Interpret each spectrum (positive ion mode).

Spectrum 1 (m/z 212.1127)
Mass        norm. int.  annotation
70.0655     100
84.0809     20
85.0285     43          C4H5O2+ (C3H13NO4 lost)
87.0442     41          C4H7O2+ (C3H11NO4 lost)
91.0390     23          C3H7O3+ (C4H11NO3 lost)
97.0285     17          C5H5O2+ (C2H13NO4 lost)
108.0444    27
116.0707    24
126.0550    47
127.0390    18          C6H7O3+ (CH11NO3 lost)
145.0497    29          C6H9O4+ (CH9NO2 lost)
163.0603    14          C6H11O5+ (CH7NO lost)
194.0791    21
195.1127    47
Annotation: Ion formula C7H18NO6+; adduct and structure open. Class: Organooxygen compounds. RT 20 s.

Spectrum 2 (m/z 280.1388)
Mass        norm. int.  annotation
70.0655     32          C4H8N+
84.0809     75          C5H10N+ (C6H12O7 lost)
85.0285     35          C4H5O2+ (C7H17NO5 lost)
98.0601     32          C5H8NO+ (C6H14O6 lost)
126.0550    69          C6H8NO2+ (C5H14O5 lost)
130.0863    48          C6H12NO2+ (C5H10O5 lost)
138.0550    37          C7H8NO2+ (C4H14O5 lost)
144.0658    71          C6H10NO3+ (C5H12O4 lost)
186.0763    66          C8H12NO4+ (C3H10O3 lost)
191.0452    49
204.0869    100         C8H14NO5+ (C3H8O2 lost)
236.1134    33          C9H18NO6+ (C2H4O lost)
262.1286    87          C11H20NO6+ (H2O lost)
280.1367    34          precursor
Annotation: Ion C11H22NO7+, likely [M+H]+ of C11H21NO7; structure open. RT 20 s.
Chance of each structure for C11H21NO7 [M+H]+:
- CC(C)C(NC(C=O)C(O)C(O)C(O)CO)C(=O)O 0.12
- not listed 0.88

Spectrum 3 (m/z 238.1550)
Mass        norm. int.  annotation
58.0656     100         C3H8N+ (C9H12N2O2 lost)
70.0654     9           C4H8N+ (C8H12N2O2 lost)
72.0811     54          C4H10N+ (C8H10N2O2 lost)
84.0809     20          C5H10N+ (C7H10N2O2 lost)
101.1074    66          C5H13N2+ (C7H7NO2 lost)
126.0553    6           C6H8NO2+ (C6H12N2 lost)
132.0809    15          C9H10N+ (C3H10N2O2 lost)
150.0550    35          C8H8NO2+ (C4H12N2 lost)
174.9916    7
176.0707    44
193.0021    7
193.0963    7           C10H13N2O2+ (C2H7N lost)
221.1285    17          C12H17N2O2+ (NH3 lost)
238.1553    28          precursor
Annotation: Ion formula C12H20N3O2+; adduct and structure open. RT 21 s.

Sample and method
Organism or sample type: Mus musculus
Instrument: Q Exactive
Study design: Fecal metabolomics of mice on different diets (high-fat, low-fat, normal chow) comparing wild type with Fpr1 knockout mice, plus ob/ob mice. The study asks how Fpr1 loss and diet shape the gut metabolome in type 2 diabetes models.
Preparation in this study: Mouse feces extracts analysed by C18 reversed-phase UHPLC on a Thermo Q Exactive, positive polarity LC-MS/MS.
Run details: material: feces; medium: normal chow diet; genotype: Fpr1 knockout
Data set: SEED - Fpr1
